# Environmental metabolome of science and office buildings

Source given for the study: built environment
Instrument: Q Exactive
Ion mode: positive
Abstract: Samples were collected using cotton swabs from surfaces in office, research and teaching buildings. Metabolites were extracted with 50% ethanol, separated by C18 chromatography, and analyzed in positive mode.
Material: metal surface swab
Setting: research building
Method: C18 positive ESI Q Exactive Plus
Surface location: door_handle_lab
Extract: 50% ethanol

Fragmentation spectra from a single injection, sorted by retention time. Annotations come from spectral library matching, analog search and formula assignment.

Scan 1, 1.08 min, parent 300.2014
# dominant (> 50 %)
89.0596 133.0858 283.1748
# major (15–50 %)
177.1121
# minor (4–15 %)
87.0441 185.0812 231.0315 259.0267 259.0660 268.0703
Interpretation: [M+NH4]+ of C12H26O7: Hexaethylene glycol, OCCOCCOCCOCCOCCOCCO. Class: Organooxygen compounds.
Candidates for C12H26O7 [M+NH4]+, with the chance of each: 0.91 Hexaethylene glycol, OCCOCCOCCOCCOCCOCCO | 0.09 not listed
Assigned peaks: 87.0441 C4H7O2+ | 89.0596 C4H9O2+ from *CCOCCO | 133.0858 C6H13O3+ from *CCOCCOCCO | 283.1748 C12H27O7+

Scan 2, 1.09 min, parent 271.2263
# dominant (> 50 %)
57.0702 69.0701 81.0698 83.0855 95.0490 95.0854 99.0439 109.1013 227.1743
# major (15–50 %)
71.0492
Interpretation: Composition C16H31O3+; not identified further.
Assigned peaks: 57.0702 C4H9+ | 69.0701 C5H9+ | 71.0492 C4H7O+ | 81.0698 C6H9+ | 83.0855 C6H11+ | 95.0490 C6H7O+ | 95.0854 C7H11+ | 99.0439 C5H7O2+ | 109.1013 C8H13+

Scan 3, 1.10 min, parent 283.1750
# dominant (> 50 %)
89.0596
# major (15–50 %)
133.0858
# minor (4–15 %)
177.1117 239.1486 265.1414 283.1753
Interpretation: Putatively Hexaethylene glycol (C12H26O7, [M+H]+): OCCOCCOCCOCCOCCOCCO. Compound class: Organic oxygen compounds / Organooxygen compounds. May be an in-source fragment of 1.
Assigned peaks: 89.0596 C4H9O2+ from *CCOCCO | 133.0858 C6H13O3+ from *CCOCCOCCO | 177.1117 C8H17O4+ from *CCOCCOCCOCCO | 239.1486 C10H23O6+ | 283.1753 precursor

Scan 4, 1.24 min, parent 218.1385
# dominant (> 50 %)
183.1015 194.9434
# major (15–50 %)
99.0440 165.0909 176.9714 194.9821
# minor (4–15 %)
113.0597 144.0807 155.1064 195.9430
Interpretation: C10H20NO4+; most likely C10H16O4 as [M+NH4]+. No structure assigned.
Assigned peaks: 99.0440 C5H7O2+ | 113.0597 C6H9O2+ | 155.1064 C9H15O2+ | 165.0909 C10H13O2+ | 183.1015 C10H15O3+

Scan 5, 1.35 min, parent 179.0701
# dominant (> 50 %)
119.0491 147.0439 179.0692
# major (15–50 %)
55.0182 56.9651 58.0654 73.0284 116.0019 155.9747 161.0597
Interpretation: C10H11O3+; most likely C10H10O3 as [M+H]+. No structure assigned.
Candidates for C10H10O3 [M+H]+, with the chance of each: 0.16 Coniferyl aldehyde, COc1cc(C=CC=O)ccc1O | 0.05 3-(3-hydroxy-4-methoxyphenyl)prop-2-enal, COc1ccc(C=CC=O)cc1O | 0.05 Methyl 4-hydroxycinnamate, COC(=O)C=Cc1ccc(O)cc1 | 0.74 not listed
Assigned peaks: 55.0182 C3H3O+ | 73.0284 C3H5O2+ | 119.0491 C8H7O+ | 147.0439 C9H7O2+ | 161.0597 C10H9O2+ | 179.0692 precursor

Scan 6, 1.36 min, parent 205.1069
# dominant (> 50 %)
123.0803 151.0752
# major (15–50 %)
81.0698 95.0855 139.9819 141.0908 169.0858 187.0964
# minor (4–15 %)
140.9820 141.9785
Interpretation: C9H17O5+; most likely C9H16O5 as [M+H]+. No structure assigned.
Assigned peaks: 81.0698 C6H9+ | 95.0855 C7H11+ | 123.0803 C8H11O+ | 141.0908 C8H13O2+ | 151.0752 C9H11O2+ | 169.0858 C9H13O3+ | 187.0964 C9H15O4+

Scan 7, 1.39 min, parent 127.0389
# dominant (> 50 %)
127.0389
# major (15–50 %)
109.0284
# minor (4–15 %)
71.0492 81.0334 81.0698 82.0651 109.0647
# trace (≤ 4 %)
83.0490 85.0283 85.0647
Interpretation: Composition C6H7O3+; not identified further.
Assigned peaks: 71.0492 C4H7O+ | 81.0334 C5H5O+ | 83.0490 C5H7O+ | 85.0283 C4H5O2+ | 109.0284 C6H5O2+ | 127.0389 precursor

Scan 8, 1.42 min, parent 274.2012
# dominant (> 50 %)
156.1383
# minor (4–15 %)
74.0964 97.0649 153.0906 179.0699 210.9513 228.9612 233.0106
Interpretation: Composition C14H28NO4+; not identified further.
Assigned peaks: 97.0649 C6H9O+ | 156.1383 C9H18NO+

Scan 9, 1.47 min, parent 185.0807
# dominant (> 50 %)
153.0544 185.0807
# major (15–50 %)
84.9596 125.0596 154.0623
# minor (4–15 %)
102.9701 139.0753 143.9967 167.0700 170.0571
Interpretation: [M+H]+ of C9H12O4. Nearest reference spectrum 3,4,5-Trimethoxyphenol, COc1cc(O)cc(OC)c1OC; the fit is partial, so an isomer is as likely. Compound class: Benzenoids / Phenols.
Assigned peaks: 125.0596 C7H9O2+ | 153.0544 C8H9O3+ | 154.0623 C8H10O3+• | 185.0807 precursor

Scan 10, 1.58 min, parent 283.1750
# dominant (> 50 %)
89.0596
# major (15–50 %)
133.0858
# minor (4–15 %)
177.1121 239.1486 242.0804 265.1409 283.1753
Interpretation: Neutral formula C12H26O7 ([M+H]+); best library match Hexaethylene glycol, SMILES OCCOCCOCCOCCOCCOCCO. Class: Organooxygen compounds.
Assigned peaks: 89.0596 C4H9O2+ from *CCOCCO | 133.0858 C6H13O3+ from *CCOCCOCCO | 177.1121 C8H17O4+ from *CCOCCOCCOCCO | 239.1486 C10H23O6+ | 283.1753 precursor

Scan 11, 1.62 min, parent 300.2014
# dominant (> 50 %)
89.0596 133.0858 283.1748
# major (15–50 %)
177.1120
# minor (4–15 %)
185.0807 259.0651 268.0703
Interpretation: [M+NH4]+ of C12H26O7: Hexaethylene glycol, OCCOCCOCCOCCOCCOCCO.
Candidates for C12H26O7 [M+NH4]+, with the chance of each: 0.93 Hexaethylene glycol, OCCOCCOCCOCCOCCOCCO | 0.07 not listed
Assigned peaks: 89.0596 C4H9O2+ from *CCOCCO | 133.0858 C6H13O3+ from *CCOCCOCCO | 283.1748 C12H27O7+

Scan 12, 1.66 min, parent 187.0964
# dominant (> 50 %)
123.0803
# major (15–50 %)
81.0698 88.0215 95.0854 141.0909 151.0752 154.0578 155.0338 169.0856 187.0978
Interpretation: Composition C9H15O4+; not identified further.
Assigned peaks: 81.0698 C6H9+ | 95.0854 C7H11+ | 123.0803 C8H11O+ | 141.0909 C8H13O2+ | 151.0752 C9H11O2+ | 169.0856 C9H13O3+ | 187.0978 precursor

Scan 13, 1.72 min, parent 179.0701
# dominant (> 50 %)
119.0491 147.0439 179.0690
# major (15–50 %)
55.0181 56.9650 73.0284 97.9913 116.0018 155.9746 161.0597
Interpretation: C10H11O3+; most likely C10H10O3 as [M+H]+. No structure assigned.
Candidates for C10H10O3 [M+H]+, with the chance of each: 0.16 Coniferyl aldehyde, COc1cc(C=CC=O)ccc1O | 0.05 3-(3-hydroxy-4-methoxyphenyl)prop-2-enal, COc1ccc(C=CC=O)cc1O | 0.05 Methyl 4-hydroxycinnamate, COC(=O)C=Cc1ccc(O)cc1 | 0.74 not listed
Assigned peaks: 55.0181 C3H3O+ | 73.0284 C3H5O2+ | 119.0491 C8H7O+ | 147.0439 C9H7O2+ | 161.0597 C10H9O2+ | 179.0690 precursor

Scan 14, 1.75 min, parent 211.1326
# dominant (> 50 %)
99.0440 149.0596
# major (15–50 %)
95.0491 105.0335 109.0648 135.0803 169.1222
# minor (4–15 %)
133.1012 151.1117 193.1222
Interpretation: Composition C12H19O3+; not identified further.
Assigned peaks: 95.0491 C6H7O+ | 99.0440 C5H7O2+ | 105.0335 C7H5O+ | 109.0648 C7H9O+ | 133.1012 C10H13+ | 135.0803 C9H11O+ | 149.0596 C9H9O2+ | 151.1117 C10H15O+ | 169.1222 C10H17O2+ | 193.1222 C12H17O2+

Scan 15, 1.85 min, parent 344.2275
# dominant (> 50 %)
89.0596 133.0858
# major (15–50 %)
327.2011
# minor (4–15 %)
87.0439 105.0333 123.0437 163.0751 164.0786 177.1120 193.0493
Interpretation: [M+NH4]+ of C14H30O8: heptaethylene glycol, OCCOCCOCCOCCOCCOCCOCCO. Class: Organooxygen compounds.
Candidates for C14H30O8 [M+NH4]+, with the chance of each: 0.94 heptaethylene glycol, OCCOCCOCCOCCOCCOCCOCCO | 0.06 not listed
Assigned peaks: 87.0439 C4H7O2+ | 89.0596 C4H9O2+ from *CCOCCO | 105.0333 C7H5O+ | 123.0437 C7H7O2+ | 133.0858 C6H13O3+ from *CCOCCOCCO | 163.0751 C10H11O2+ | 177.1120 C8H17O4+ from *CCOCCOCCOCCO | 327.2011 C14H31O8+

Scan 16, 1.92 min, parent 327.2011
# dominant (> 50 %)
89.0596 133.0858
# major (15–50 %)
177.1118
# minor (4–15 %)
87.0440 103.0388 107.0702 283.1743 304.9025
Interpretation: Composition C14H31O8+; not identified further. Class: Organooxygen compounds. Co-elutes with 15, which gives this ion as a fragment: possibly formed in the source.
Assigned peaks: 87.0440 C4H7O2+ | 89.0596 C4H9O2+ | 103.0388 C4H7O3+ | 107.0702 C4H11O3+ | 133.0858 C6H13O3+ | 177.1118 C8H17O4+ | 283.1743 C12H27O7+

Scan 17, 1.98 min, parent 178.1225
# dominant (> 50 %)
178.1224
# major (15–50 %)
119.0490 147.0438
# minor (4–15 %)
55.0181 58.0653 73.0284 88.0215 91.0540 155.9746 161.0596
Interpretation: Composition C11H16NO+; not identified further.
Candidates for C11H16NO [M]+, with the chance of each: 0.33 trimethyl(phenacyl)azanium, C[N+](C)(C)CC(=O)c1ccccc1 | 0.67 not listed
Assigned peaks: 55.0181 C3H3O+ | 58.0653 C3H8N+ | 91.0540 C7H7+ | 119.0490 C8H7O+ | 178.1224 precursor

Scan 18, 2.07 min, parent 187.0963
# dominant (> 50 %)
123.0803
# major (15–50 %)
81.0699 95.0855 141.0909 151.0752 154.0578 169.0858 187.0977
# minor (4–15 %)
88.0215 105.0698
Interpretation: Composition C9H15O4+; not identified further.
Assigned peaks: 81.0699 C6H9+ | 95.0855 C7H11+ | 105.0698 C8H9+ | 123.0803 C8H11O+ | 141.0909 C8H13O2+ | 151.0752 C9H11O2+ | 169.0858 C9H13O3+ | 187.0977 precursor

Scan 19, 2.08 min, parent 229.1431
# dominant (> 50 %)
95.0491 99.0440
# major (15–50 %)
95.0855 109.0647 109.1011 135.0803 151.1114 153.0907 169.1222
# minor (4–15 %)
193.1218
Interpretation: C12H21O4+; most likely C12H20O4 as [M+H]+. No structure assigned.
Assigned peaks: 95.0491 C6H7O+ | 95.0855 C7H11+ | 99.0440 C5H7O2+ | 109.0647 C7H9O+ | 109.1011 C8H13+ | 135.0803 C9H11O+ | 151.1114 C10H15O+ | 153.0907 C9H13O2+ | 169.1222 C10H17O2+ | 193.1218 C12H17O2+

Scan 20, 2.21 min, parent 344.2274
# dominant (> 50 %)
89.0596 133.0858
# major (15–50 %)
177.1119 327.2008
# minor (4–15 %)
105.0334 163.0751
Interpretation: [M+NH4]+ of C14H30O8: heptaethylene glycol, OCCOCCOCCOCCOCCOCCOCCO. Class: Organooxygen compounds.
Candidates for C14H30O8 [M+NH4]+, with the chance of each: 0.96 heptaethylene glycol, OCCOCCOCCOCCOCCOCCOCCO | 0.04 not listed
Assigned peaks: 89.0596 C4H9O2+ from *CCOCCO | 105.0334 C7H5O+ | 133.0858 C6H13O3+ from *CCOCCOCCO | 163.0751 C10H11O2+ | 177.1119 C8H17O4+ from *CCOCCOCCOCCO | 327.2008 C14H31O8+

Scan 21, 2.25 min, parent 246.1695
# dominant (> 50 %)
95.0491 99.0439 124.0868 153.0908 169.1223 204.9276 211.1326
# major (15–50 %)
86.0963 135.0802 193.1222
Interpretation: Composition C12H24NO4+; not identified further.
Assigned peaks: 95.0491 C6H7O+ | 99.0439 C5H7O2+ | 135.0802 C9H11O+ | 153.0908 C9H13O2+ | 169.1223 C10H17O2+ | 193.1222 C12H17O2+ | 211.1326 C12H19O3+

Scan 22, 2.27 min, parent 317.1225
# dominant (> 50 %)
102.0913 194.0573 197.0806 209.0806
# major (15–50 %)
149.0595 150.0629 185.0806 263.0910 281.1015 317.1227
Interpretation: C14H21O8+; most likely C14H20O8 as [M+H]+. No structure assigned.
Assigned peaks: 149.0595 C9H9O2+ | 185.0806 C9H13O4+ | 194.0573 C10H10O4+• | 197.0806 C10H13O4+ | 209.0806 C11H13O4+ | 263.0910 C14H15O5+ | 281.1015 C14H17O6+ | 317.1227 precursor

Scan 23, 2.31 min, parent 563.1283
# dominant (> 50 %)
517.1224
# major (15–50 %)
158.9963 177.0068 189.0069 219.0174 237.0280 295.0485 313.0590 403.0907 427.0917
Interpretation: Not annotated.

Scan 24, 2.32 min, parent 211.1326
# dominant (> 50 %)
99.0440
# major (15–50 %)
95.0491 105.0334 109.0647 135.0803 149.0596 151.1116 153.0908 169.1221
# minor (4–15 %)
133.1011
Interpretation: Composition C12H19O3+; not identified further.
Assigned peaks: 95.0491 C6H7O+ | 99.0440 C5H7O2+ | 105.0334 C7H5O+ | 109.0647 C7H9O+ | 133.1011 C10H13+ | 135.0803 C9H11O+ | 149.0596 C9H9O2+ | 151.1116 C10H15O+ | 153.0908 C9H13O2+ | 169.1221 C10H17O2+

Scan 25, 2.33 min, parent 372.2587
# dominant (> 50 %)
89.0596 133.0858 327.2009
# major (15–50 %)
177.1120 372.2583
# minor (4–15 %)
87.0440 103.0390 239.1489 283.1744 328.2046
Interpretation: C16H38NO8+; most likely C16H34O8 as [M+NH4]+. No structure assigned. Class: Organooxygen compounds.
Candidates for C16H34O8 [M+NH4]+, with the chance of each: 0.20 CCOCCOCCOCCOCCOCCOCCOCCO | 0.80 not listed
Assigned peaks: 87.0440 C4H7O2+ | 89.0596 C4H9O2+ | 103.0390 C4H7O3+ | 133.0858 C6H13O3+ | 177.1120 C8H17O4+ | 239.1489 C10H23O6+ | 283.1744 C12H27O7+ | 327.2009 C14H31O8+ | 372.2583 precursor

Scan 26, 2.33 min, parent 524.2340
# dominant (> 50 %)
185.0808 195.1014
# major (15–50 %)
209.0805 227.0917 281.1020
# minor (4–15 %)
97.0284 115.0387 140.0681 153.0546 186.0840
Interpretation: C22H38NO13+; most likely C22H34O13 as [M+NH4]+. No structure assigned. Class: Organooxygen compounds.
Assigned peaks: 97.0284 C5H5O2+ | 115.0387 C5H7O3+ | 153.0546 C8H9O3+ | 185.0808 C9H13O4+ | 195.1014 C11H15O3+ | 209.0805 C11H13O4+ | 227.0917 C11H15O5+ | 281.1020 C14H17O6+

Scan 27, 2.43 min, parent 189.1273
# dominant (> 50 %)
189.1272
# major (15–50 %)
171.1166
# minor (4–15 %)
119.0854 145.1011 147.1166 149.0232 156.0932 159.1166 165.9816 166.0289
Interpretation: Composition C13H17O+; not identified further.
Assigned peaks: 119.0854 C9H11+ | 145.1011 C11H13+ | 147.1166 C11H15+ | 156.0932 C12H12+• | 159.1166 C12H15+ | 171.1166 C13H15+ | 189.1272 precursor

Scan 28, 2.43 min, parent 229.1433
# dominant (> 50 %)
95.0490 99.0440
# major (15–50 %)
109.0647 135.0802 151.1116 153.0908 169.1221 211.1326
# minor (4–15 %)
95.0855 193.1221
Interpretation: Composition C12H21O4+; not identified further.
Assigned peaks: 95.0490 C6H7O+ | 95.0855 C7H11+ | 99.0440 C5H7O2+ | 109.0647 C7H9O+ | 135.0802 C9H11O+ | 151.1116 C10H15O+ | 153.0908 C9H13O2+ | 169.1221 C10H17O2+ | 193.1221 C12H17O2+ | 211.1326 C12H19O3+

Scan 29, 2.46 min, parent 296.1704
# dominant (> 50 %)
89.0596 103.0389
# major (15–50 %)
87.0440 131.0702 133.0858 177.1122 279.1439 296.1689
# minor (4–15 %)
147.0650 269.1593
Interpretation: C12H26NO7+; most likely C12H22O7 as [M+NH4]+. No structure assigned.
Candidates for C12H22O7 [M+NH4]+, with the chance of each: 0.49 1,4,7,10,13,16-hexaoxacyclooctadecan-2-one, O=C1COCCOCCOCCOCCOCCO1 | 0.51 not listed
Assigned peaks: 87.0440 C4H7O2+ | 89.0596 C4H9O2+ | 103.0389 C4H7O3+ | 131.0702 C6H11O3+ | 133.0858 C6H13O3+ | 147.0650 C6H11O4+ | 177.1122 C8H17O4+ | 269.1593 C11H25O7+ | 279.1439 C12H23O7+ | 296.1689 precursor

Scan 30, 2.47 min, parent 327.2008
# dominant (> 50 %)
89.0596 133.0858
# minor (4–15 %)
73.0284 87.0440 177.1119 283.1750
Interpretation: [M+H]+ of C14H30O8: heptaethylene glycol, OCCOCCOCCOCCOCCOCCOCCO.
Candidates for C14H30O8 [M+H]+, with the chance of each: 0.99 heptaethylene glycol, OCCOCCOCCOCCOCCOCCOCCO | 0.01 not listed
Assigned peaks: 73.0284 C3H5O2+ | 87.0440 C4H7O2+ | 89.0596 C4H9O2+ from *CCOCCO | 133.0858 C6H13O3+ from *CCOCCOCCO | 177.1119 C8H17O4+ from *CCOCCOCCOCCO | 283.1750 C12H27O7+

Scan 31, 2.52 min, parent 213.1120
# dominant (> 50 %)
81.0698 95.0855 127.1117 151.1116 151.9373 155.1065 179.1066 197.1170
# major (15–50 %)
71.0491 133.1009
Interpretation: Composition C11H17O4+; not identified further.
Assigned peaks: 71.0491 C4H7O+ | 81.0698 C6H9+ | 95.0855 C7H11+ | 127.1117 C8H15O+ | 133.1009 C10H13+ | 151.1116 C10H15O+ | 155.1065 C9H15O2+

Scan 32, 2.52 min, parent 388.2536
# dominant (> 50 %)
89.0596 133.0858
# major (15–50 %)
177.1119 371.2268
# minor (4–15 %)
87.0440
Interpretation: [M+NH4]+ of C16H34O9: Octaethylene glycol, OCCOCCOCCOCCOCCOCCOCCOCCO.
Candidates for C16H34O9 [M+NH4]+, with the chance of each: 0.90 Octaethylene glycol, OCCOCCOCCOCCOCCOCCOCCOCCO | 0.10 not listed
Assigned peaks: 87.0440 C4H7O2+ | 89.0596 C4H9O2+ from *CCOCCO | 133.0858 C6H13O3+ from *CCOCCOCCO | 177.1119 C8H17O4+ from *CCOCCOCCOCCO | 371.2268 C16H35O9+

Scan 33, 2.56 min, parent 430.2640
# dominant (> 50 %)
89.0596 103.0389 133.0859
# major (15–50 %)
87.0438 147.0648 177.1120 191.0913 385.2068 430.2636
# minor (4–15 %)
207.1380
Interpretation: C18H40NO10+; most likely C18H36O10 as [M+NH4]+. No structure assigned.
Candidates for C18H36O10 [M+NH4]+, with the chance of each: 0.35 CCOC(=O)COCCOCCOCCOCCOCCOCCOCCO | 0.13 COC(=O)CCOCCOCCOCCOCCOCCOCCOCCO | 0.52 not listed
Assigned peaks: 87.0438 C4H7O2+ | 89.0596 C4H9O2+ | 103.0389 C4H7O3+ | 133.0859 C6H13O3+ | 147.0648 C6H11O4+ | 177.1120 C8H17O4+ | 191.0913 C8H15O5+ | 207.1380 C13H19O2+ | 385.2068 C16H33O10+ | 430.2636 precursor

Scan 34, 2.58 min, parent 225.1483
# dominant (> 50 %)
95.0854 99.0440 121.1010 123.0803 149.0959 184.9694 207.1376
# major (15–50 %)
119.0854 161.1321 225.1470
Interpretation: Composition C13H21O3+; not identified further.
Assigned peaks: 95.0854 C7H11+ | 99.0440 C5H7O2+ | 119.0854 C9H11+ | 121.1010 C9H13+ | 123.0803 C8H11O+ | 149.0959 C10H13O+ | 161.1321 C12H17+ | 207.1376 C13H19O2+ | 225.1470 precursor

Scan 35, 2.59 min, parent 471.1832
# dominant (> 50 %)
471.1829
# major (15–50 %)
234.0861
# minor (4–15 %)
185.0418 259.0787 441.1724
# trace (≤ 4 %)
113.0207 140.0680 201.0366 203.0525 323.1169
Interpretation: C20H32NaO11+; most likely C20H32O11 as [M+Na]+. No structure assigned. Class: Benzene and substituted derivatives.
Candidates for C20H32O11 [M+Na]+, with the chance of each: 0.19 COc1cc(CCCO)cc(OC)c1OC(CO)COC1OC(CO)C(O)C(O)C1O (in silico) | 0.13 COc1cc(OC(CO)COC2OC(CO)C(O)C(O)C2O)c(OC)cc1CCCO | 0.68 not listed
Assigned peaks: 113.0207 C3H6NaO3+ | 185.0418 C6H10NaO5+ | 201.0366 C6H10NaO6+ | 203.0525 C6H12NaO6+ | 234.0861 C11H15NaO4+• | 259.0787 C9H16NaO7+ | 441.1724 C19H30NaO10+ | 471.1829 precursor

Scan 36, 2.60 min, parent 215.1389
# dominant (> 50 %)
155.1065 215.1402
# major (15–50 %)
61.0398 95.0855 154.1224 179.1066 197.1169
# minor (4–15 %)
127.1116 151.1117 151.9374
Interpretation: C10H19N2O3+; most likely C10H18N2O3 as [M+H]+. No structure assigned.
Candidates for C10H18N2O3 [M+H]+, with the chance of each: 0.33 Dethiobiotin, CC1NC(=O)NC1CCCCCC(=O)O | 0.67 not listed
Assigned peaks: 95.0855 C7H11+ | 127.1116 C8H15O+ | 154.1224 C9H16NO+ | 155.1065 C9H15O2+ | 215.1402 precursor

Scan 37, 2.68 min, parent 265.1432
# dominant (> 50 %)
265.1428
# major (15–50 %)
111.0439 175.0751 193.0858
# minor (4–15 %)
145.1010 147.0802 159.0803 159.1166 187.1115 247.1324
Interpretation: Composition C15H21O4+; not identified further.
Assigned peaks: 111.0439 C6H7O2+ | 145.1010 C11H13+ | 147.0802 C10H11O+ | 159.0803 C11H11O+ | 159.1166 C12H15+ | 175.0751 C11H11O2+ | 187.1115 C13H15O+ | 193.0858 C11H13O3+ | 247.1324 C15H19O3+ | 265.1428 precursor

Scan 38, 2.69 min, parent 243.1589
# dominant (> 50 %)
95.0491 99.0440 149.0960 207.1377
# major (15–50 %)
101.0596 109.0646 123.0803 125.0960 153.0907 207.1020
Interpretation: C13H23O4+; most likely C13H22O4 as [M+H]+. No structure assigned.
Assigned peaks: 95.0491 C6H7O+ | 99.0440 C5H7O2+ | 101.0596 C5H9O2+ | 109.0646 C7H9O+ | 123.0803 C8H11O+ | 125.0960 C8H13O+ | 149.0960 C10H13O+ | 153.0907 C9H13O2+ | 207.1377 C13H19O2+
